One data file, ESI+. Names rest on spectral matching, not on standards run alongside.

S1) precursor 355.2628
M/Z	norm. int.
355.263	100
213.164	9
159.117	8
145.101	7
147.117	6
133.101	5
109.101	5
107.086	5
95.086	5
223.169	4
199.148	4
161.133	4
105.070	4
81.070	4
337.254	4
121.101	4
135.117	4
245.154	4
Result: Ion formula C24H35O2+; adduct and structure open. Confidence 1.00. Eluted at 889 s. CE 30.
Peaks:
  m/z 81.070 C6H9+
  m/z 95.086 C7H11+
  m/z 105.070 C8H9+
  m/z 107.086 C8H11+
  m/z 109.101 C8H13+
  m/z 121.101 C9H13+
  m/z 133.101 C10H13+
  m/z 135.117 C10H15+
  m/z 145.101 C11H13+
  m/z 147.117 C11H15+
  m/z 159.117 C12H15+
  m/z 161.133 C12H17+
  m/z 199.148 C15H19+
  m/z 213.164 C16H21+
  m/z 223.169 C14H23O2+
  m/z 245.154 C16H21O2+
  m/z 337.254 C24H33O+ loss of H2O
  m/z 355.263 C24H35O2+ precursor

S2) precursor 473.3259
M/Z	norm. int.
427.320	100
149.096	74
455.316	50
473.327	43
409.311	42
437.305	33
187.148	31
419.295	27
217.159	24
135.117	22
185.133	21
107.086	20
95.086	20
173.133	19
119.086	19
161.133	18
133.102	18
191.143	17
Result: Ion formula C29H45O5+; adduct and structure open. Confidence 1.00. Eluted at 875 s. CE 30.
Peaks:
  m/z 95.086 C7H11+
  m/z 107.086 C8H11+
  m/z 119.086 C9H11+
  m/z 133.102 C10H13+
  m/z 135.117 C10H15+
  m/z 149.096 C10H13O+
  m/z 161.133 C12H17+
  m/z 173.133 C13H17+
  m/z 185.133 C14H17+
  m/z 187.148 C14H19+
  m/z 191.143 C13H19O+
  m/z 217.159 C15H21O+
  m/z 409.311 C28H41O2+ loss of CH2O2 + H2O
  m/z 419.295 C29H39O2+ loss of 3 H2O
  m/z 427.320 C28H43O3+ loss of CH2O2
  m/z 437.305 C29H41O3+ loss of 2 H2O
  m/z 455.316 C29H43O4+ loss of H2O
  m/z 473.327 C29H45O5+ precursor

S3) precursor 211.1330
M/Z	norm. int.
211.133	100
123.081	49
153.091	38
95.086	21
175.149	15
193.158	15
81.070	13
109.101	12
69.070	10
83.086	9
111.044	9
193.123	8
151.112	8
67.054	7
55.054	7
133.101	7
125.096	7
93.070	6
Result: Ion formula C12H19O3+; adduct and structure open. Confidence 1.00. Eluted at 884 s. CE 30.
Peaks:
  m/z 55.054 C4H7+
  m/z 67.054 C5H7+
  m/z 69.070 C5H9+
  m/z 81.070 C6H9+
  m/z 83.086 C6H11+
  m/z 93.070 C7H9+
  m/z 95.086 C7H11+
  m/z 109.101 C8H13+
  m/z 111.044 C6H7O2+
  m/z 123.081 C8H11O+ loss of C4H8O2
  m/z 125.096 C8H13O+ loss of C4H6O2
  m/z 133.101 C10H13+ loss of C2H6O3
  m/z 151.112 C10H15O+ loss of C2H4O2
  m/z 153.091 C9H13O2+ loss of C3H6O
  m/z 193.123 C12H17O2+ loss of H2O
  m/z 211.133 C12H19O3+ precursor

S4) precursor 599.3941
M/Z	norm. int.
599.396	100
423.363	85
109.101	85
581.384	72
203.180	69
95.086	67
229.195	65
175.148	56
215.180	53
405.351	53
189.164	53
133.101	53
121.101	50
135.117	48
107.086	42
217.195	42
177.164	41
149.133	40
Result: Ion formula C36H55O7+; adduct and structure open. Confidence 1.00. Eluted at 888 s. CE 30.
Peaks:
  m/z 95.086 C7H11+
  m/z 107.086 C8H11+
  m/z 109.101 C8H13+
  m/z 121.101 C9H13+
  m/z 133.101 C10H13+
  m/z 135.117 C10H15+
  m/z 149.133 C11H17+
  m/z 175.148 C13H19+
  m/z 177.164 C13H21+
  m/z 189.164 C14H21+
  m/z 203.180 C15H23+
  m/z 215.180 C16H23+
  m/z 217.195 C16H25+
  m/z 229.195 C17H25+
  m/z 405.351 C30H45+
  m/z 423.363 C30H47O+
  m/z 581.384 C36H53O6+ loss of H2O
  m/z 599.396 C36H55O7+ precursor

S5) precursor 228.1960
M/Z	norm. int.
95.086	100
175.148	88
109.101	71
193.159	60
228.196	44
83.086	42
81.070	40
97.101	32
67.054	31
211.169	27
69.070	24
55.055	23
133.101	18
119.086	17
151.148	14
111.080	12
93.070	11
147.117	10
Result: Ion formula C13H26NO2+; adduct and structure open. Confidence 1.00. Eluted at 882 s. CE 30.
Peaks:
  m/z 55.055 C4H7+
  m/z 67.054 C5H7+
  m/z 69.070 C5H9+
  m/z 81.070 C6H9+
  m/z 83.086 C6H11+
  m/z 93.070 C7H9+
  m/z 95.086 C7H11+
  m/z 97.101 C7H13+
  m/z 109.101 C8H13+
  m/z 111.080 C7H11O+
  m/z 119.086 C9H11+
  m/z 133.101 C10H13+ loss of C3H13NO2
  m/z 147.117 C11H15+ loss of C2H11NO2
  m/z 151.148 C11H19+ loss of C2H7NO2
  m/z 175.148 C13H19+ loss of 2 H2O + NH3
  m/z 193.159 C13H21O+ loss of H2O + NH3
  m/z 211.169 C13H23O2+ loss of NH3
  m/z 228.196 C13H26NO2+ precursor

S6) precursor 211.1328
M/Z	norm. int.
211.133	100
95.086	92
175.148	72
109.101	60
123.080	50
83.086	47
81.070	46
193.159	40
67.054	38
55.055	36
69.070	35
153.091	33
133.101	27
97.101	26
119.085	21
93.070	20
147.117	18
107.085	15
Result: Ion formula C12H19O3+; adduct and structure open. Confidence 1.00. Eluted at 879 s. CE 30.
Peaks:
  m/z 55.055 C4H7+
  m/z 67.054 C5H7+
  m/z 69.070 C5H9+
  m/z 81.070 C6H9+
  m/z 83.086 C6H11+
  m/z 93.070 C7H9+
  m/z 95.086 C7H11+
  m/z 97.101 C7H13+
  m/z 107.085 C8H11+
  m/z 109.101 C8H13+
  m/z 119.085 C9H11+ loss of C3H8O3
  m/z 123.080 C8H11O+ loss of C4H8O2
  m/z 133.101 C10H13+ loss of C2H6O3
  m/z 147.117 C11H15+ loss of CH2O2 + H2O
  m/z 153.091 C9H13O2+ loss of C3H6O
  m/z 211.133 C12H19O3+ precursor

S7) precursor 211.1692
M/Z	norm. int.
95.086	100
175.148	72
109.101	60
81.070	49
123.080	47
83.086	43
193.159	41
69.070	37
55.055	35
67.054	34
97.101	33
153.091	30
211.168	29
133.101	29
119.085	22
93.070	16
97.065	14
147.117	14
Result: Ion formula C13H23O2+; adduct and structure open. Confidence 1.00. Eluted at 879 s. CE 30.
Peaks:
  m/z 55.055 C4H7+
  m/z 67.054 C5H7+
  m/z 69.070 C5H9+
  m/z 81.070 C6H9+
  m/z 83.086 C6H11+
  m/z 93.070 C7H9+
  m/z 95.086 C7H11+
  m/z 97.065 C6H9O+
  m/z 97.101 C7H13+
  m/z 109.101 C8H13+
  m/z 123.080 C8H11O+ loss of C5H12O
  m/z 133.101 C10H13+ loss of C3H10O2
  m/z 147.117 C11H15+ loss of C2H8O2
  m/z 153.091 C9H13O2+ loss of C4H10
  m/z 175.148 C13H19+ loss of 2 H2O
  m/z 193.159 C13H21O+ loss of H2O
  m/z 211.168 C13H23O2+ precursor

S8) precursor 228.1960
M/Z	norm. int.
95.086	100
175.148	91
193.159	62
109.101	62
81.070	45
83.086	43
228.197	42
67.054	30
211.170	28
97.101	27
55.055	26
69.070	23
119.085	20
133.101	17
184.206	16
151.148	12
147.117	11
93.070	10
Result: Ion formula C13H26NO2+; adduct and structure open. Likely class: Fatty Acyls. Confidence 1.00. Eluted at 891 s. CE 30.
Peaks:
  m/z 55.055 C4H7+
  m/z 67.054 C5H7+
  m/z 69.070 C5H9+
  m/z 81.070 C6H9+
  m/z 83.086 C6H11+
  m/z 93.070 C7H9+
  m/z 95.086 C7H11+
  m/z 97.101 C7H13+
  m/z 109.101 C8H13+
  m/z 119.085 C9H11+
  m/z 133.101 C10H13+ loss of C3H13NO2
  m/z 147.117 C11H15+ loss of C2H11NO2
  m/z 151.148 C11H19+ loss of C2H7NO2
  m/z 175.148 C13H19+ loss of 2 H2O + NH3
  m/z 184.206 C12H26N+ loss of CO2
  m/z 193.159 C13H21O+ loss of H2O + NH3
  m/z 211.170 C13H23O2+ loss of NH3
  m/z 228.197 C13H26NO2+ precursor

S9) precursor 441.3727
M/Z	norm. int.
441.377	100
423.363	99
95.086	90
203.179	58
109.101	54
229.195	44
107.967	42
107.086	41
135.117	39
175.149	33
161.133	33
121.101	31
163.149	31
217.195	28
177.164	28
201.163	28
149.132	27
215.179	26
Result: Level 2: Soyaspongenol C | C30H48O2 | [M+H]+ | CC1(C)C=CC2(C)CCC3(C)C(=CCC4C5(C)CCC(O)C(C)(CO)C5CCC43C)C2C1. Eluted at 887 s. CE 30.
Peaks:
  m/z 95.086 C7H11+
  m/z 107.086 C8H11+
  m/z 109.101 C8H13+
  m/z 121.101 C9H13+
  m/z 135.117 C10H15+
  m/z 149.132 C11H17+
  m/z 161.133 C12H17+
  m/z 163.149 C12H19+
  m/z 175.149 C13H19+
  m/z 177.164 C13H21+
  m/z 201.163 C15H21+
  m/z 203.179 C15H23+
  m/z 215.179 C16H23+
  m/z 217.195 C16H25+
  m/z 229.195 C17H25+
  m/z 423.363 C30H47O+ loss of H2O
  m/z 441.377 C30H49O2+ precursor

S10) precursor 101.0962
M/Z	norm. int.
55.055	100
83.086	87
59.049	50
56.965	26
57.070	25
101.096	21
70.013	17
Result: Likely formula C6H12O ([M+H]+, ion C6H13O+). Confidence 0.72. Eluted at 885 s. CE 30.
Peaks:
  m/z 55.055 C4H7+ loss of C2H6O
  m/z 57.070 C4H9+ loss of C2H4O
  m/z 59.049 C3H7O+ loss of C3H6
  m/z 83.086 C6H11+ loss of H2O
  m/z 101.096 C6H13O+ precursor

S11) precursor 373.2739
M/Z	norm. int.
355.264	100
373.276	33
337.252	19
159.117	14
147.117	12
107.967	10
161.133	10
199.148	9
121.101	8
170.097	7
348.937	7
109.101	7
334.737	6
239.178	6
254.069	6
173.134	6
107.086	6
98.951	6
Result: Ion formula C24H37O3+; adduct and structure open. Likely class: Steroids and steroid derivatives. Confidence 0.98. Eluted at 877 s. CE 30.
Peaks:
  m/z 107.086 C8H11+
  m/z 109.101 C8H13+
  m/z 121.101 C9H13+
  m/z 147.117 C11H15+
  m/z 159.117 C12H15+
  m/z 161.133 C12H17+
  m/z 199.148 C15H19+
  m/z 337.252 C24H33O+ loss of 2 H2O
  m/z 355.264 C24H35O2+ loss of H2O
  m/z 373.276 C24H37O3+ precursor

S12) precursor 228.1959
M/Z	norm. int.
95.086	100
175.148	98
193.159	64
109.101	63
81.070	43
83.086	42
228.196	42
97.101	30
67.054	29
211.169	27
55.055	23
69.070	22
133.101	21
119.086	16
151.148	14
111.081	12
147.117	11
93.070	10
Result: Ion formula C13H26NO2+; adduct and structure open. Confidence 1.00. Eluted at 886 s. CE 30.
Peaks:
  m/z 55.055 C4H7+
  m/z 67.054 C5H7+
  m/z 69.070 C5H9+
  m/z 81.070 C6H9+
  m/z 83.086 C6H11+
  m/z 93.070 C7H9+
  m/z 95.086 C7H11+
  m/z 97.101 C7H13+
  m/z 109.101 C8H13+
  m/z 111.081 C7H11O+
  m/z 119.086 C9H11+
  m/z 133.101 C10H13+ loss of C3H13NO2
  m/z 147.117 C11H15+ loss of C2H11NO2
  m/z 151.148 C11H19+ loss of C2H7NO2
  m/z 175.148 C13H19+ loss of 2 H2O + NH3
  m/z 193.159 C13H21O+ loss of H2O + NH3
  m/z 211.169 C13H23O2+ loss of NH3
  m/z 228.196 C13H26NO2+ precursor

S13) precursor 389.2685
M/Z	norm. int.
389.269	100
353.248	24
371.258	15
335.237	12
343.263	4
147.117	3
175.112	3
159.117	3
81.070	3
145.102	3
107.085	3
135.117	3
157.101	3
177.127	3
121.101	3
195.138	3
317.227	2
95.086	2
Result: Ion formula C24H37O4+; adduct and structure open. Likely class: Steroids and steroid derivatives. Confidence 1.00. Eluted at 883 s. CE 30.
Peaks:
  m/z 81.070 C6H9+
  m/z 95.086 C7H11+
  m/z 107.085 C8H11+
  m/z 121.101 C9H13+
  m/z 135.117 C10H15+
  m/z 145.102 C11H13+
  m/z 147.117 C11H15+
  m/z 157.101 C12H13+
  m/z 159.117 C12H15+
  m/z 175.112 C12H15O+
  m/z 177.127 C12H17O+
  m/z 195.138 C12H19O2+
  m/z 317.227 C24H29+ loss of H8O4
  m/z 335.237 C24H31O+ loss of 3 H2O
  m/z 343.263 C23H35O2+ loss of CH2O2
  m/z 353.248 C24H33O2+ loss of 2 H2O
  m/z 371.258 C24H35O3+ loss of H2O
  m/z 389.269 C24H37O4+ precursor

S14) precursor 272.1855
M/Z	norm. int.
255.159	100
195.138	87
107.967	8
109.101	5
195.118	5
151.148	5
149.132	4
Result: Ion formula C14H26NO4+; adduct and structure open. Confidence 1.00. Eluted at 891 s. CE 30.
Peaks:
  m/z 109.101 C8H13+
  m/z 149.132 C11H17+
  m/z 151.148 C11H19+
  m/z 195.138 C12H19O2+ loss of C2H7NO2
  m/z 255.159 C14H23O4+ loss of NH3

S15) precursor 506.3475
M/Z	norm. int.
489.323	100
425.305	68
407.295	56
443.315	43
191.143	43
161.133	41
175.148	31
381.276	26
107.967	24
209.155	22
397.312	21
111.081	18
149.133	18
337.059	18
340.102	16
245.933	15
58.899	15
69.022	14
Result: Likely formula C29H44O6 ([M+NH4]+, ion C29H48NO6+). Confidence 0.93. Eluted at 878 s. CE 30.
Chance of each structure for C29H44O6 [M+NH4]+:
  CC1(C)CCC2(C(=O)O)CCC3=C(CCC4C3(C)CCC3C4(C)CC(O)C(O)C3(C)C(=O)O)C2C1 0.13
  not listed 0.87
Peaks:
  m/z 111.081 C7H11O+
  m/z 149.133 C11H17+
  m/z 161.133 C12H17+
  m/z 175.148 C13H19+
  m/z 191.143 C13H19O+
  m/z 397.312 C27H41O2+
  m/z 407.295 C28H39O2+ loss of CH9NO4
  m/z 425.305 C28H41O3+ loss of CH7NO3
  m/z 443.315 C28H43O4+ loss of CH5NO2
  m/z 489.323 C29H45O6+ loss of NH3

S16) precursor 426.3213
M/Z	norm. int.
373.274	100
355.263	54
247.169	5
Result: [M+NH4]+ of cholic acid (C24H40O5); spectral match. C1CC2(C)C(CC1O)CC(O)C1C2CC(O)C2(C)C(C(C)CCC(=O)O)CCC12. Eluted at 890 s. CE 30.
Peaks:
  m/z 355.263 C24H35O2+ loss of H9NO3
  m/z 373.274 C24H37O3+ loss of 2 H2O + NH3

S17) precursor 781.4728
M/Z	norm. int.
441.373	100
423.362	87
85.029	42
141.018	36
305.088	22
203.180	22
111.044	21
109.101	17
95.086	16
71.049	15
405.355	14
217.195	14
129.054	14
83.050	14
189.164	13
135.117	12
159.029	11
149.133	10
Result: Likely formula C42H68O13 ([M+H]+, ion C42H69O13+). Confidence 0.98. Eluted at 888 s. CE 30.
Peaks:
  m/z 71.049 C4H7O+
  m/z 83.050 C5H7O+
  m/z 85.029 C4H5O2+
  m/z 95.086 C7H11+
  m/z 109.101 C8H13+
  m/z 111.044 C6H7O2+
  m/z 129.054 C6H9O3+
  m/z 135.117 C10H15+
  m/z 141.018 C6H5O4+
  m/z 149.133 C11H17+
  m/z 159.029 C6H7O5+
  m/z 189.164 C14H21+
  m/z 203.180 C15H23+
  m/z 217.195 C16H25+
  m/z 305.088 C12H17O9+
  m/z 423.362 C30H47O+
  m/z 441.373 C30H49O2+

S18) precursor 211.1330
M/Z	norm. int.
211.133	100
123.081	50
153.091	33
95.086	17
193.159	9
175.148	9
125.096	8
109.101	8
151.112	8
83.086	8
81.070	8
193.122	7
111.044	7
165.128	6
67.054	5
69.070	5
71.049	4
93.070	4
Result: Ion formula C12H19O3+; adduct and structure open. Confidence 1.00. Eluted at 889 s. CE 30.
Peaks:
  m/z 67.054 C5H7+
  m/z 69.070 C5H9+
  m/z 71.049 C4H7O+
  m/z 81.070 C6H9+
  m/z 83.086 C6H11+
  m/z 93.070 C7H9+
  m/z 95.086 C7H11+
  m/z 109.101 C8H13+
  m/z 111.044 C6H7O2+
  m/z 123.081 C8H11O+ loss of C4H8O2
  m/z 125.096 C8H13O+ loss of C4H6O2
  m/z 151.112 C10H15O+ loss of C2H4O2
  m/z 153.091 C9H13O2+ loss of C3H6O
  m/z 165.128 C11H17O+ loss of CH2O2
  m/z 193.122 C12H17O2+ loss of H2O
  m/z 211.133 C12H19O3+ precursor

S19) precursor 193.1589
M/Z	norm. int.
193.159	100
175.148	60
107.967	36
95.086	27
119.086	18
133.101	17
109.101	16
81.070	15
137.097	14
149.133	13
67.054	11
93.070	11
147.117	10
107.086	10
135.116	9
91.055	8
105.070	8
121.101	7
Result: Ion formula C13H21O+; adduct and structure open. Confidence 1.00. Eluted at 879 s. CE 30.
Peaks:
  m/z 67.054 C5H7+
  m/z 81.070 C6H9+
  m/z 91.055 C7H7+
  m/z 93.070 C7H9+
  m/z 95.086 C7H11+ loss of C6H10O
  m/z 105.070 C8H9+ loss of C5H12O
  m/z 107.086 C8H11+ loss of C5H10O
  m/z 109.101 C8H13+ loss of C5H8O
  m/z 119.086 C9H11+ loss of C4H10O
  m/z 121.101 C9H13+ loss of C4H8O
  m/z 133.101 C10H13+ loss of C3H8O
  m/z 135.116 C10H15+ loss of C3H6O
  m/z 137.097 C9H13O+ loss of C4H8
  m/z 147.117 C11H15+ loss of C2H6O
  m/z 149.133 C11H17+ loss of C2H4O
  m/z 175.148 C13H19+ loss of H2O
  m/z 193.159 C13H21O+ precursor

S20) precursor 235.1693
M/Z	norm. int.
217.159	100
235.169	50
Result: Ion formula C15H23O2+; adduct and structure open. Confidence 0.99. Eluted at 892 s. CE 30.
Peaks:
  m/z 217.159 C15H21O+ loss of H2O
  m/z 235.169 C15H23O2+ precursor

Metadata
Acquired on: Thermo Q Exactive Orbitrap
Run type: pooled QC
Sample metadata: material: Feces; chromatography: Reversed phase; Thermo Hypersil GOLD aQ (100 x 2.1mm,1.9um)
Data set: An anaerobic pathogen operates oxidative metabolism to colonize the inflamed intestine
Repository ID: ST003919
